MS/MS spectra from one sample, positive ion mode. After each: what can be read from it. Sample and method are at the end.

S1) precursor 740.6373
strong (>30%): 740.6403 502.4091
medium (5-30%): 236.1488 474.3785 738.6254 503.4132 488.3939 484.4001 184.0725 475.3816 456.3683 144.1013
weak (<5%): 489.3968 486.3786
DGTS 34:0, C44H85NO7, [M+H]+; DGTS or DGTA betaine lipid by its class-specific fragments. Retention time: 1313 s.
Peaks: 740.6403 precursor; 502.4091 C28H56NO6+; 488.3939 C27H54NO6+; 486.3786 C27H52NO6+; 484.4001 C28H54NO5+; 474.3785 C26H52NO6+; 456.3683 C26H50NO5+; 236.1488 C10H22NO5+; 144.1013 C7H14NO2+

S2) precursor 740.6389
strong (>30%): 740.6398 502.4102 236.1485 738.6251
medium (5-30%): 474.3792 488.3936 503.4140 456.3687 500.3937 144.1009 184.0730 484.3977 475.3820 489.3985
Level 3: DGTS 34:0 | C44H85NO7 | [M+H]+. Retention time: 1267 s.
Peaks: 740.6398 precursor; 502.4102 C28H56NO6+; 500.3937 C28H54NO6+; 488.3936 C27H54NO6+; 484.3977 C28H54NO5+; 474.3792 C26H52NO6+; 456.3687 C26H50NO5+; 236.1485 C10H22NO5+

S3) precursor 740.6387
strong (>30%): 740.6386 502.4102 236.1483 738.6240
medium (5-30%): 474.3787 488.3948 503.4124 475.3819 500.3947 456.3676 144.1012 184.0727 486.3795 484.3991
[M+H]+ of DGTS 34:0, C44H85NO7 (rule-based lipid annotation). Retention time: 1266 s.
Peaks: 740.6386 precursor; 502.4102 C28H56NO6+; 500.3947 C28H54NO6+; 488.3948 C27H54NO6+; 486.3795 C27H52NO6+; 484.3991 C28H54NO5+; 474.3787 C26H52NO6+; 456.3676 C26H50NO5+; 236.1483 C10H22NO5+; 144.1012 C7H14NO2+

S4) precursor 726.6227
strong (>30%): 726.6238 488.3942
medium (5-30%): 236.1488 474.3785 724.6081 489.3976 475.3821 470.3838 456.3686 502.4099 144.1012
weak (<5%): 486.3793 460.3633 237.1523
DGTS or DGTA betaine lipid; DGTS 33:0; C43H83NO7; [M+H]+. Only the total of carbons and double bonds is known. Retention time: 1247 s.
Peaks: 726.6238 precursor; 502.4099 C28H56NO6+; 488.3942 C27H54NO6+; 486.3793 C27H52NO6+; 474.3785 C26H52NO6+; 470.3838 C27H52NO5+; 460.3633 C25H50NO6+; 456.3686 C26H50NO5+; 236.1488 C10H22NO5+; 144.1012 C7H14NO2+

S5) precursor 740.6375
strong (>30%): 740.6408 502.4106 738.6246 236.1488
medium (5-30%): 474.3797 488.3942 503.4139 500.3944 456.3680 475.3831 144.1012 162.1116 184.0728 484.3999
[M+H]+ of DGTS 34:0, C44H85NO7 (rule-based lipid annotation). Retention time: 1266 s.
Peaks: 740.6408 precursor; 502.4106 C28H56NO6+; 500.3944 C28H54NO6+; 488.3942 C27H54NO6+; 484.3999 C28H54NO5+; 474.3797 C26H52NO6+; 456.3680 C26H50NO5+; 236.1488 C10H22NO5+; 162.1116 C7H16NO3+; 144.1012 C7H14NO2+

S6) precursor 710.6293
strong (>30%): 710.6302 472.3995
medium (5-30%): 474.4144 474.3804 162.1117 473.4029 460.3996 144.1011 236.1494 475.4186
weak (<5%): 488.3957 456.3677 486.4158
Tentative composition C43H84NO6+. Estimated probability 0.54. Retention time: 1259 s.
Peaks: 710.6302 precursor; 488.3957 C27H54NO6+; 486.4158 C28H56NO5+; 474.4144 C27H56NO5+; 474.3804 C26H52NO6+; 472.3995 C27H54NO5+; 460.3996 C26H54NO5+; 456.3677 C26H50NO5+; 236.1494 C10H22NO5+; 162.1117 C7H16NO3+; 144.1011 C7H14NO2+

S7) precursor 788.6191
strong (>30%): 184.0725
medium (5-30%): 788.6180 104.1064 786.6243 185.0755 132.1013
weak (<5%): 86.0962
[M+H]+ of PC 36:1, C44H86NO8P (rule-based lipid annotation). Retention time: 1100 s.
Peaks: 788.6180 precursor; 184.0725 C5H15NO4P+; 132.1013 C6H14NO2+; 104.1064 C5H14NO+

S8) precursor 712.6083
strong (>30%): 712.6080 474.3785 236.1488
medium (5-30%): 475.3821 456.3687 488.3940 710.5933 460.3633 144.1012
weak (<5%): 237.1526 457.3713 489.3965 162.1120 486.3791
Fragments are those of a DGTS or DGTA betaine lipid. Mass fits DGTS 32:0, C42H81NO7, as [M+H]+. Retention time: 1192 s.
Peaks: 712.6080 precursor; 488.3940 C27H54NO6+; 486.3791 C27H52NO6+; 474.3785 C26H52NO6+; 460.3633 C25H50NO6+; 456.3687 C26H50NO5+; 236.1488 C10H22NO5+; 162.1120 C7H16NO3+; 144.1012 C7H14NO2+

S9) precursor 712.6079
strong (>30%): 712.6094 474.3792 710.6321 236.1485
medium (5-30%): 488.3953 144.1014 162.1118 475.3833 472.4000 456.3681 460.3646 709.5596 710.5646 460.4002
DGTS or DGTA betaine lipid; DGTS 32:0; C42H81NO7; [M+H]+. Retention time: 1243 s.
Peaks: 712.6094 precursor; 488.3953 C27H54NO6+; 474.3792 C26H52NO6+; 472.4000 C27H54NO5+; 460.4002 C26H54NO5+; 460.3646 C25H50NO6+; 456.3681 C26H50NO5+; 236.1485 C10H22NO5+; 162.1118 C7H16NO3+; 144.1014 C7H14NO2+

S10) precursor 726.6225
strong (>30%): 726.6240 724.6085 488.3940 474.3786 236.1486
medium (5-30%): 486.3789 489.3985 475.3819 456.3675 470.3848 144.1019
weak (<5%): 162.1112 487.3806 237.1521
[M+H]+ of DGTS 33:0, C43H83NO7 (rule-based lipid annotation). Retention time: 1224 s.
Peaks: 726.6240 precursor; 488.3940 C27H54NO6+; 486.3789 C27H52NO6+; 474.3786 C26H52NO6+; 470.3848 C27H52NO5+; 456.3675 C26H50NO5+; 236.1486 C10H22NO5+; 144.1019 C7H14NO2+

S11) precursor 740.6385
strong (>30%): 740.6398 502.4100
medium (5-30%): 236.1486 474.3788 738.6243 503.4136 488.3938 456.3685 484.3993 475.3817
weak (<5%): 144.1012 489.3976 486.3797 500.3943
DGTS or DGTA betaine lipid; DGTS 34:0; C44H85NO7; [M+H]+. Retention time: 1280 s.
Peaks: 740.6398 precursor; 502.4100 C28H56NO6+; 500.3943 C28H54NO6+; 488.3938 C27H54NO6+; 486.3797 C27H52NO6+; 484.3993 C28H54NO5+; 474.3788 C26H52NO6+; 456.3685 C26H50NO5+; 236.1486 C10H22NO5+; 144.1012 C7H14NO2+

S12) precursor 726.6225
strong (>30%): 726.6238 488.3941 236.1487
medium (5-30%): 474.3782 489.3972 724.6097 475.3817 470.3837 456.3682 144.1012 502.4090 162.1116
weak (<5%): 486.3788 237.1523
Lipid: DGTS 33:0 (C43H83NO7, [M+H]+). Retention time: 1278 s.
Peaks: 726.6238 precursor; 502.4090 C28H56NO6+; 488.3941 C27H54NO6+; 486.3788 C27H52NO6+; 474.3782 C26H52NO6+; 470.3837 C27H52NO5+; 456.3682 C26H50NO5+; 236.1487 C10H22NO5+; 162.1116 C7H16NO3+; 144.1012 C7H14NO2+

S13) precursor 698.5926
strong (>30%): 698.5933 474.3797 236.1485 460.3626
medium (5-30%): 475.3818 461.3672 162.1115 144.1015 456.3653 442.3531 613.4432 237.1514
DGTS 31:0, C41H79NO7, [M+H]+; DGTS or DGTA betaine lipid by its class-specific fragments. Retention time: 1147 s.
Peaks: 698.5933 precursor; 474.3797 C26H52NO6+; 460.3626 C25H50NO6+; 442.3531 C25H48NO5+; 236.1485 C10H22NO5+; 162.1115 C7H16NO3+; 144.1015 C7H14NO2+

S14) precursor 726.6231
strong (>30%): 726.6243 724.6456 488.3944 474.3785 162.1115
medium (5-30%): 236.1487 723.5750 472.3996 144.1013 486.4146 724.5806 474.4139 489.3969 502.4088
Lipid: DGTS 33:0 (C43H83NO7, [M+H]+). Retention time: 1302 s.
Peaks: 726.6243 precursor; 502.4088 C28H56NO6+; 488.3944 C27H54NO6+; 486.4146 C28H56NO5+; 474.4139 C27H56NO5+; 474.3785 C26H52NO6+; 472.3996 C27H54NO5+; 236.1487 C10H22NO5+; 144.1013 C7H14NO2+

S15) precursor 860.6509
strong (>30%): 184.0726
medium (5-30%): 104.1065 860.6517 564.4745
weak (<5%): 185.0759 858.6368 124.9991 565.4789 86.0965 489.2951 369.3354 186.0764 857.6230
The ion is C51H91NO7P+. Class: Glycerophospholipids. Estimated probability 0.97. Retention time: 1097 s.
Peaks: 860.6517 precursor; 184.0726 C5H15NO4P+; 104.1065 C5H14NO+

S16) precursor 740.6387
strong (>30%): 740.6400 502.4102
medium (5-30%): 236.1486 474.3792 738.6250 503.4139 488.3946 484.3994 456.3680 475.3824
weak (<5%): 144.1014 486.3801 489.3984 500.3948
Level 3: DGTS 34:0 | C44H85NO7 | [M+H]+. Sum composition; the individual chains are not resolved. Retention time: 1280 s.
Peaks: 740.6400 precursor; 502.4102 C28H56NO6+; 500.3948 C28H54NO6+; 488.3946 C27H54NO6+; 486.3801 C27H52NO6+; 484.3994 C28H54NO5+; 474.3792 C26H52NO6+; 456.3680 C26H50NO5+; 236.1486 C10H22NO5+; 144.1014 C7H14NO2+

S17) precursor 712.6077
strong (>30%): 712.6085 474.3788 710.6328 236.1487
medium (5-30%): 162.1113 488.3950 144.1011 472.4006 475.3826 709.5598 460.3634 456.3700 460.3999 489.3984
DGTS or DGTA betaine lipid; DGTS 32:0; C42H81NO7; [M+H]+. Sum composition; the individual chains are not resolved. Retention time: 1244 s.
Peaks: 712.6085 precursor; 488.3950 C27H54NO6+; 474.3788 C26H52NO6+; 472.4006 C27H54NO5+; 460.3999 C26H54NO5+; 460.3634 C25H50NO6+; 456.3700 C26H50NO5+; 236.1487 C10H22NO5+; 144.1011 C7H14NO2+

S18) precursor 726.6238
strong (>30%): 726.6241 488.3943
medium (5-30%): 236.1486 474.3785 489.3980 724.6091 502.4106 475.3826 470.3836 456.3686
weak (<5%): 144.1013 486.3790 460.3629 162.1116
[M+H]+ of DGTS 33:0, C43H83NO7 (rule-based lipid annotation). Sum composition; the individual chains are not resolved. Retention time: 1248 s.
Peaks: 726.6241 precursor; 502.4106 C28H56NO6+; 488.3943 C27H54NO6+; 486.3790 C27H52NO6+; 474.3785 C26H52NO6+; 470.3836 C27H52NO5+; 460.3629 C25H50NO6+; 456.3686 C26H50NO5+; 236.1486 C10H22NO5+; 162.1116 C7H16NO3+; 144.1013 C7H14NO2+

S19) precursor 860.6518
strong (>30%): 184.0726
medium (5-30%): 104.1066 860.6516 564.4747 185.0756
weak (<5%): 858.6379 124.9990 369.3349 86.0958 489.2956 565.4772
The ion is C51H91NO7P+. Class: Glycerophospholipids. Estimated probability 0.97. Retention time: 1102 s.
Peaks: 860.6516 precursor; 184.0726 C5H15NO4P+; 124.9990 C2H6O4P+; 104.1066 C5H14NO+

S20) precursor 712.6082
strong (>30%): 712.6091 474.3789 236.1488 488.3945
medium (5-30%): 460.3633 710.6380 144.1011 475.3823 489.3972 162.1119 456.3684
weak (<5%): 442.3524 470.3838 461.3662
Level 3: DGTS 32:0 | C42H81NO7 | [M+H]+. Only the total of carbons and double bonds is known. Retention time: 1225 s.
Peaks: 712.6091 precursor; 488.3945 C27H54NO6+; 474.3789 C26H52NO6+; 470.3838 C27H52NO5+; 460.3633 C25H50NO6+; 456.3684 C26H50NO5+; 442.3524 C25H48NO5+; 236.1488 C10H22NO5+; 162.1119 C7H16NO3+; 144.1011 C7H14NO2+

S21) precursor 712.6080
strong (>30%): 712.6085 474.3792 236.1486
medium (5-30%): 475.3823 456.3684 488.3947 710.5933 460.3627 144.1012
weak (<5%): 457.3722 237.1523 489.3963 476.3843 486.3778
DGTS 32:0, C42H81NO7, [M+H]+; DGTS or DGTA betaine lipid by its class-specific fragments. Sum composition; the individual chains are not resolved. Retention time: 1191 s.
Peaks: 712.6085 precursor; 488.3947 C27H54NO6+; 474.3792 C26H52NO6+; 460.3627 C25H50NO6+; 456.3684 C26H50NO5+; 236.1486 C10H22NO5+; 144.1012 C7H14NO2+

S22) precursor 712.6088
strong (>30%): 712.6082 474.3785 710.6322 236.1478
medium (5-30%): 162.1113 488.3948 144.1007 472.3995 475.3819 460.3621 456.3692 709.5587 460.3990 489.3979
[M+H]+ of DGTS 32:0, C42H81NO7 (rule-based lipid annotation). Retention time: 1242 s.
Peaks: 712.6082 precursor; 488.3948 C27H54NO6+; 474.3785 C26H52NO6+; 472.3995 C27H54NO5+; 460.3990 C26H54NO5+; 460.3621 C25H50NO6+; 456.3692 C26H50NO5+

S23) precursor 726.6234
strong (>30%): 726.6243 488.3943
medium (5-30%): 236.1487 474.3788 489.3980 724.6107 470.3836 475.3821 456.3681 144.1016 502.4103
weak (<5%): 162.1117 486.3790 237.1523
Fragments are those of a DGTS or DGTA betaine lipid. Mass fits DGTS 33:0, C43H83NO7, as [M+H]+. Retention time: 1279 s.
Peaks: 726.6243 precursor; 502.4103 C28H56NO6+; 488.3943 C27H54NO6+; 486.3790 C27H52NO6+; 474.3788 C26H52NO6+; 470.3836 C27H52NO5+; 456.3681 C26H50NO5+; 236.1487 C10H22NO5+; 162.1117 C7H16NO3+; 144.1016 C7H14NO2+

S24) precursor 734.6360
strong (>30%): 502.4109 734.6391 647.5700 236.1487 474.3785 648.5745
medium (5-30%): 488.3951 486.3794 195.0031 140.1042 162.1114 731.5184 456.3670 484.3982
Unassigned. Retention time: 1297 s.

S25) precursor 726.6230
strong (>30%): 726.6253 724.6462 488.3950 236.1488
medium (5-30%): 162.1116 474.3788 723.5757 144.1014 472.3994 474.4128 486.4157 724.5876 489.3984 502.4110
[M+H]+ of DGTS 33:0, C43H83NO7 (rule-based lipid annotation). Retention time: 1299 s.
Peaks: 726.6253 precursor; 502.4110 C28H56NO6+; 488.3950 C27H54NO6+; 486.4157 C28H56NO5+; 474.4128 C27H56NO5+; 474.3788 C26H52NO6+; 472.3994 C27H54NO5+; 236.1488 C10H22NO5+; 162.1116 C7H16NO3+; 144.1014 C7H14NO2+

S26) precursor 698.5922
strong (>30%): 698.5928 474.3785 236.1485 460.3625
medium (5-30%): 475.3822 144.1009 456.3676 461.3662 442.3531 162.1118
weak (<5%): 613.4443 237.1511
Level 3: DGTS 31:0 | C41H79NO7 | [M+H]+. Retention time: 1148 s.
Peaks: 698.5928 precursor; 474.3785 C26H52NO6+; 460.3625 C25H50NO6+; 456.3676 C26H50NO5+; 442.3531 C25H48NO5+; 236.1485 C10H22NO5+; 162.1118 C7H16NO3+

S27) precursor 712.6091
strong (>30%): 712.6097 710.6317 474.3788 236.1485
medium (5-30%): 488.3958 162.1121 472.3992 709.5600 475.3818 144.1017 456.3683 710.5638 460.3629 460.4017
Fragments are those of a DGTS or DGTA betaine lipid. Mass fits DGTS 32:0, C42H81NO7, as [M+H]+. Only the total of carbons and double bonds is known. Retention time: 1244 s.
Peaks: 712.6097 precursor; 488.3958 C27H54NO6+; 474.3788 C26H52NO6+; 472.3992 C27H54NO5+; 460.4017 C26H54NO5+; 460.3629 C25H50NO6+; 456.3683 C26H50NO5+; 236.1485 C10H22NO5+; 162.1121 C7H16NO3+; 144.1017 C7H14NO2+

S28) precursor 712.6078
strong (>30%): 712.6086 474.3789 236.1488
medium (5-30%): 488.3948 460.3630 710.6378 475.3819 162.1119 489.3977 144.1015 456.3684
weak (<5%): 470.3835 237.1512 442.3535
Fragments are those of a DGTS or DGTA betaine lipid. Mass fits DGTS 32:0, C42H81NO7, as [M+H]+. Only the total of carbons and double bonds is known. Retention time: 1223 s.
Peaks: 712.6086 precursor; 488.3948 C27H54NO6+; 474.3789 C26H52NO6+; 470.3835 C27H52NO5+; 460.3630 C25H50NO6+; 456.3684 C26H50NO5+; 442.3535 C25H48NO5+; 236.1488 C10H22NO5+; 162.1119 C7H16NO3+; 144.1015 C7H14NO2+

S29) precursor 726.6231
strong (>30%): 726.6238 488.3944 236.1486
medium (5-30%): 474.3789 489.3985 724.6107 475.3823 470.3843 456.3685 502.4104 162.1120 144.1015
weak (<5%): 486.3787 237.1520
Fragments are those of a DGTS or DGTA betaine lipid. Mass fits DGTS 33:0, C43H83NO7, as [M+H]+. Retention time: 1277 s.
Peaks: 726.6238 precursor; 502.4104 C28H56NO6+; 488.3944 C27H54NO6+; 486.3787 C27H52NO6+; 474.3789 C26H52NO6+; 470.3843 C27H52NO5+; 456.3685 C26H50NO5+; 236.1486 C10H22NO5+; 162.1120 C7H16NO3+; 144.1015 C7H14NO2+

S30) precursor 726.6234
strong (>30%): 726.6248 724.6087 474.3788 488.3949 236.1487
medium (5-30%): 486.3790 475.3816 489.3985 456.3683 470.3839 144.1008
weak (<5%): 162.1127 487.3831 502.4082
DGTS or DGTA betaine lipid; DGTS 33:0; C43H83NO7; [M+H]+. Retention time: 1223 s.
Peaks: 726.6248 precursor; 502.4082 C28H56NO6+; 488.3949 C27H54NO6+; 486.3790 C27H52NO6+; 474.3788 C26H52NO6+; 470.3839 C27H52NO5+; 456.3683 C26H50NO5+; 236.1487 C10H22NO5+; 162.1127 C7H16NO3+

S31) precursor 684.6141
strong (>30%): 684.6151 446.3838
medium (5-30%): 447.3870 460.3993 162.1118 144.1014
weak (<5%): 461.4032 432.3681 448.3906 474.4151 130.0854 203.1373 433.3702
The ion is best explained as C41H82NO6+. Retention time: 1215 s.
Peaks: 684.6151 precursor; 460.3993 C26H54NO5+; 446.3838 C25H52NO5+; 432.3681 C24H50NO5+; 162.1118 C7H16NO3+

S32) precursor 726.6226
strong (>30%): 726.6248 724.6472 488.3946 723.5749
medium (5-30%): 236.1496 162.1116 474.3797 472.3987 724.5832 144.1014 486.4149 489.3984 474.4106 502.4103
DGTS 33:0, C43H83NO7, [M+H]+; DGTS or DGTA betaine lipid by its class-specific fragments. Retention time: 1300 s.
Peaks: 726.6248 precursor; 502.4103 C28H56NO6+; 488.3946 C27H54NO6+; 486.4149 C28H56NO5+; 474.3797 C26H52NO6+; 472.3987 C27H54NO5+; 236.1496 C10H22NO5+; 162.1116 C7H16NO3+; 144.1014 C7H14NO2+

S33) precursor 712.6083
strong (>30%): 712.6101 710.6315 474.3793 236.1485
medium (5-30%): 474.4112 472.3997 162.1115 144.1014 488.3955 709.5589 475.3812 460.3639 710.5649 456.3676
DGTS or DGTA betaine lipid; DGTS 32:0; C42H81NO7; [M+H]+. Retention time: 1246 s.
Peaks: 712.6101 precursor; 488.3955 C27H54NO6+; 474.3793 C26H52NO6+; 472.3997 C27H54NO5+; 460.3639 C25H50NO6+; 456.3676 C26H50NO5+; 236.1485 C10H22NO5+; 144.1014 C7H14NO2+

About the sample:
Organism: Corallistidae (sponge)
Extract: dichloromethane-methanol (1:1)
Setting: Solomon Islands
Method: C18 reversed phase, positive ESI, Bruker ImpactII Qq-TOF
Material: frozen sponge tissue
Data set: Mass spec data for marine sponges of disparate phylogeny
